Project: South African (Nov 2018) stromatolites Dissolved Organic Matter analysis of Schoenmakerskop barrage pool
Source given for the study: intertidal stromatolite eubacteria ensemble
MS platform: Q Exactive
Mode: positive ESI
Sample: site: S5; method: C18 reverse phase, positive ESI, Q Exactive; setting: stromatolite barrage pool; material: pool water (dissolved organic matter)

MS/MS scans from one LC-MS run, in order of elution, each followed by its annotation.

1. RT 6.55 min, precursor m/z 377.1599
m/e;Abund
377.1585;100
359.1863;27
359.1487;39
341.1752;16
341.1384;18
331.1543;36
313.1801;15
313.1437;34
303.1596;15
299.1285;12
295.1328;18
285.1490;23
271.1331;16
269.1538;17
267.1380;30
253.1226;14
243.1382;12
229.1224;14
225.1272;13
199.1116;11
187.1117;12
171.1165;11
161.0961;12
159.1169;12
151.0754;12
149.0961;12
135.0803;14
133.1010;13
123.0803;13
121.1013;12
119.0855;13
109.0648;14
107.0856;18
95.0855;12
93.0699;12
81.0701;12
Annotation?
Composition C20H25O7+; not identified further.
Assigned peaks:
81.0701 C6H9+
93.0699 C7H9+
95.0855 C7H11+
107.0856 C8H11+
109.0648 C7H9O+
119.0855 C9H11+
135.0803 C9H11O+
149.0961 C10H13O+
151.0754 C9H11O2+
159.1169 C12H15+
161.0961 C11H13O+
171.1165 C13H15+
187.1117 C13H15O+
199.1116 C14H15O+
225.1272 C16H17O+
229.1224 C15H17O2+
243.1382 C16H19O2+
253.1226 C17H17O2+
267.1380 C18H19O2+
269.1538 C18H21O2+
271.1331 C17H19O3+
285.1490 C18H21O3+ (C2H4O4 lost)
295.1328 C19H19O3+ (CH6O4 lost)
299.1285 C18H19O4+ (C2H6O3 lost)
303.1596 C18H23O4+ (C2H2O3 lost)
313.1437 C19H21O4+ (CH2O2 + H2O lost)
331.1543 C19H23O5+ (CH2O2 lost)
341.1384 C20H21O5+ (2 H2O lost)
359.1487 C20H23O6+ (H2O lost)
377.1585 precursor

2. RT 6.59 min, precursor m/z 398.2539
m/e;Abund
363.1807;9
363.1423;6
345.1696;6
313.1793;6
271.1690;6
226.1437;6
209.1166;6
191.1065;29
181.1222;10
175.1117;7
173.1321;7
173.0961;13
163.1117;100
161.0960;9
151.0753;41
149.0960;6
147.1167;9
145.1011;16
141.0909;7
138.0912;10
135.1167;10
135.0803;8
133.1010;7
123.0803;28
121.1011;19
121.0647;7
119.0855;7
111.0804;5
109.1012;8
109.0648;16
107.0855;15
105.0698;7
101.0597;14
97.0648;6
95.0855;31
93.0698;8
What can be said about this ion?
Likely formula C21H32O6 ([M+NH4]+, ion C21H36NO6+).
Assigned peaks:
93.0698 C7H9+
95.0855 C7H11+
97.0648 C6H9O+
101.0597 C5H9O2+
105.0698 C8H9+
107.0855 C8H11+
109.0648 C7H9O+
109.1012 C8H13+
111.0804 C7H11O+
119.0855 C9H11+
121.0647 C8H9O+
135.0803 C9H11O+
135.1167 C10H15+
141.0909 C8H13O2+
145.1011 C11H13+
147.1167 C11H15+
149.0960 C10H13O+
151.0753 C9H11O2+
161.0960 C11H13O+
163.1117 C11H15O+
173.0961 C12H13O+
173.1321 C13H17+
175.1117 C12H15O+
181.1222 C11H17O2+
191.1065 C12H15O2+
209.1166 C12H17O3+
226.1437 C12H20NO3+
271.1690 C18H23O2+
313.1793 C20H25O3+ (CH11NO3 lost)

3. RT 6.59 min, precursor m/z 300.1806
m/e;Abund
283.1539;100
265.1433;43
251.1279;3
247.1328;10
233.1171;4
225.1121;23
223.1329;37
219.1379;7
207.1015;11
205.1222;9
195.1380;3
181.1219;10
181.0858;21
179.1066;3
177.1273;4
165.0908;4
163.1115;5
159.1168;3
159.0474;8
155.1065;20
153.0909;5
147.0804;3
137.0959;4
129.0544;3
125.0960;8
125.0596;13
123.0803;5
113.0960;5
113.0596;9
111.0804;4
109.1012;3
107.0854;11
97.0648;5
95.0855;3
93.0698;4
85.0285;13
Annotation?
Likely formula C15H22O5 ([M+NH4]+, ion C15H26NO5+).
Assigned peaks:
85.0285 C4H5O2+
97.0648 C6H9O+
107.0854 C8H11+
111.0804 C7H11O+
113.0596 C6H9O2+
113.0960 C7H13O+
125.0596 C7H9O2+
125.0960 C8H13O+
153.0909 C9H13O2+
155.1065 C9H15O2+
163.1115 C11H15O+
165.0908 C10H13O2+
177.1273 C12H17O+
181.0858 C10H13O3+
181.1219 C11H17O2+
205.1222 C13H17O2+ (C2H9NO3 lost)
207.1015 C12H15O3+ (C3H11NO2 lost)
219.1379 C14H19O2+ (CH7NO3 lost)
223.1329 C13H19O3+ (C2H7NO2 lost)
225.1121 C12H17O4+ (C3H9NO lost)
247.1328 C15H19O3+ (2 H2O + NH3 lost)
265.1433 C15H21O4+ (H2O + NH3 lost)
283.1539 C15H23O5+ (NH3 lost)

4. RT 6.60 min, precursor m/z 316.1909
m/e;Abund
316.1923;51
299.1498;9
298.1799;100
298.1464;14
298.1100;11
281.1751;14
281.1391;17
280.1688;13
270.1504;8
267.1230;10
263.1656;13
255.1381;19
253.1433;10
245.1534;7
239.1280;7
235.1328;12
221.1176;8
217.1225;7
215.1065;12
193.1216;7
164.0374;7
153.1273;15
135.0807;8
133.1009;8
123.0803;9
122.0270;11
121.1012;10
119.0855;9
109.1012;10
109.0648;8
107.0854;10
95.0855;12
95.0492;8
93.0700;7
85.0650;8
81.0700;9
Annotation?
Composition C19H26NO3+; not identified further.
Assigned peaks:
81.0700 C6H9+
85.0650 C5H9O+
93.0700 C7H9+
95.0492 C6H7O+
95.0855 C7H11+
107.0854 C8H11+
109.0648 C7H9O+
109.1012 C8H13+
119.0855 C9H11+
135.0807 C9H11O+
153.1273 C10H17O+
193.1216 C12H17O2+
215.1065 C14H15O2+
217.1225 C14H17O2+ (C5H9NO lost)
221.1176 C13H17O3+ (C6H9N lost)
235.1328 C14H19O3+ (C5H7N lost)
245.1534 C16H21O2+ (C3H5NO lost)
255.1381 C17H19O2+ (C2H7NO lost)
280.1688 C19H22NO+ (2 H2O lost)
298.1799 C19H24NO2+ (H2O lost)
316.1923 precursor

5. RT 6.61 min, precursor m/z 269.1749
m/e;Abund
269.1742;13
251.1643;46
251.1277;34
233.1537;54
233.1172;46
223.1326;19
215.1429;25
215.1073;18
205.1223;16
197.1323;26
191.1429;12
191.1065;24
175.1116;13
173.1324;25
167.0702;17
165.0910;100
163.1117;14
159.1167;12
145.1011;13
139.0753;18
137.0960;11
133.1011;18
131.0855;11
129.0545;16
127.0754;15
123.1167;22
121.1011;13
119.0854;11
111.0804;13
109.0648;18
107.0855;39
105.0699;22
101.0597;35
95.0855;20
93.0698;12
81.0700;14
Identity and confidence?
Composition C15H25O4+; not identified further.
Assigned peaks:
81.0700 C6H9+
93.0698 C7H9+
95.0855 C7H11+
101.0597 C5H9O2+
105.0699 C8H9+
107.0855 C8H11+
109.0648 C7H9O+
111.0804 C7H11O+
119.0854 C9H11+
123.1167 C9H15+
127.0754 C7H11O2+
129.0545 C6H9O3+
131.0855 C10H11+
137.0960 C9H13O+
139.0753 C8H11O2+
145.1011 C11H13+
159.1167 C12H15+
163.1117 C11H15O+
165.0910 C10H13O2+
167.0702 C9H11O3+
173.1324 C13H17+ (C2H8O4 lost)
175.1116 C12H15O+ (C3H10O3 lost)
191.1065 C12H15O2+ (C3H10O2 lost)
191.1429 C13H19O+ (C2H6O3 lost)
197.1323 C15H17+ (H8O4 lost)
205.1223 C13H17O2+ (C2H8O2 lost)
215.1429 C15H19O+ (3 H2O lost)
223.1326 C13H19O3+ (C2H6O lost)
233.1537 C15H21O2+ (2 H2O lost)
251.1643 C15H23O3+ (H2O lost)
269.1742 precursor

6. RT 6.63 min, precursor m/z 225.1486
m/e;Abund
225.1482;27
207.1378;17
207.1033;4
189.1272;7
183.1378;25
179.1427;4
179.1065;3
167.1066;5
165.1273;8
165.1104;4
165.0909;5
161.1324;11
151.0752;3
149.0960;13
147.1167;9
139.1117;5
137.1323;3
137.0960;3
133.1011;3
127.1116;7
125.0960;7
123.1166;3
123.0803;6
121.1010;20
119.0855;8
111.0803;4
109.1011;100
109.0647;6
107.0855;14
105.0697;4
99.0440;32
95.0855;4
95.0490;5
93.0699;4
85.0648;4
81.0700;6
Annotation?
Likely formula C13H20O3 ([M+H]+, ion C13H21O3+).
Assigned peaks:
81.0700 C6H9+
85.0648 C5H9O+
95.0490 C6H7O+
95.0855 C7H11+
99.0440 C5H7O2+
105.0697 C8H9+
107.0855 C8H11+
109.0647 C7H9O+
109.1011 C8H13+
111.0803 C7H11O+
119.0855 C9H11+
125.0960 C8H13O+
127.1116 C8H15O+ (C5H6O2 lost)
139.1117 C9H15O+ (C4H6O2 lost)
147.1167 C11H15+ (C2H6O3 lost)
149.0960 C10H13O+ (C3H8O2 lost)
161.1324 C12H17+ (CH2O2 + H2O lost)
165.0909 C10H13O2+ (C3H8O lost)
165.1273 C11H17O+ (C2H4O2 lost)
167.1066 C10H15O2+ (C3H6O lost)
183.1378 C11H19O2+ (C2H2O lost)
189.1272 C13H17O+ (2 H2O lost)
207.1378 C13H19O2+ (H2O lost)
225.1482 precursor

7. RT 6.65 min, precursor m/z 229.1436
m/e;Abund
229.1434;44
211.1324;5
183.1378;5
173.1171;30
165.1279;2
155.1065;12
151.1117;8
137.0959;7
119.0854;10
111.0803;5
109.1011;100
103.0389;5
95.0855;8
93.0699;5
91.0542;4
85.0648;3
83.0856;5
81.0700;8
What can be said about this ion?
Likely formula C12H20O4 ([M+H]+, ion C12H21O4+).
Assigned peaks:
81.0700 C6H9+
83.0856 C6H11+
91.0542 C7H7+
93.0699 C7H9+
95.0855 C7H11+
103.0389 C4H7O3+
109.1011 C8H13+
111.0803 C7H11O+
119.0854 C9H11+
137.0959 C9H13O+ (C3H8O3 lost)
151.1117 C10H15O+ (C2H6O3 lost)
155.1065 C9H15O2+ (C3H6O2 lost)
173.1171 C9H17O3+ (C3H4O lost)
183.1378 C11H19O2+ (CH2O2 lost)
211.1324 C12H19O3+ (H2O lost)
229.1434 precursor

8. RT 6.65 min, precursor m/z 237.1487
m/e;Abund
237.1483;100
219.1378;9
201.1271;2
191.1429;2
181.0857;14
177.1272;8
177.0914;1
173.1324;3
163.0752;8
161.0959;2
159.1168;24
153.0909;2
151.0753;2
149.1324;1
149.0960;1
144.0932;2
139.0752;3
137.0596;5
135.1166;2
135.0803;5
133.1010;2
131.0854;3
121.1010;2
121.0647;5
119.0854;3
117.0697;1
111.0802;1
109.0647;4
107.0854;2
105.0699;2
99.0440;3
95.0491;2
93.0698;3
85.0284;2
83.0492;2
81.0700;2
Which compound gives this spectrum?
Likely formula C14H20O3 ([M+H]+, ion C14H21O3+).
Assigned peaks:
81.0700 C6H9+
83.0492 C5H7O+
85.0284 C4H5O2+
93.0698 C7H9+
95.0491 C6H7O+
99.0440 C5H7O2+
105.0699 C8H9+
107.0854 C8H11+
109.0647 C7H9O+
111.0802 C7H11O+
117.0697 C9H9+
119.0854 C9H11+
121.0647 C8H9O+
131.0854 C10H11+
135.0803 C9H11O+
135.1166 C10H15+
137.0596 C8H9O2+
139.0752 C8H11O2+ (C6H10O lost)
149.0960 C10H13O+ (C4H8O2 lost)
149.1324 C11H17+ (C3H4O3 lost)
151.0753 C9H11O2+ (C5H10O lost)
153.0909 C9H13O2+ (C5H8O lost)
159.1168 C12H15+ (C2H6O3 lost)
161.0959 C11H13O+ (C3H8O2 lost)
163.0752 C10H11O2+ (C4H10O lost)
173.1324 C13H17+ (CH2O2 + H2O lost)
177.0914 C11H13O2+ (C3H8O lost)
177.1272 C12H17O+ (C2H4O2 lost)
181.0857 C10H13O3+ (C4H8 lost)
191.1429 C13H19O+ (CH2O2 lost)
201.1271 C14H17O+ (2 H2O lost)
219.1378 C14H19O2+ (H2O lost)
237.1483 precursor
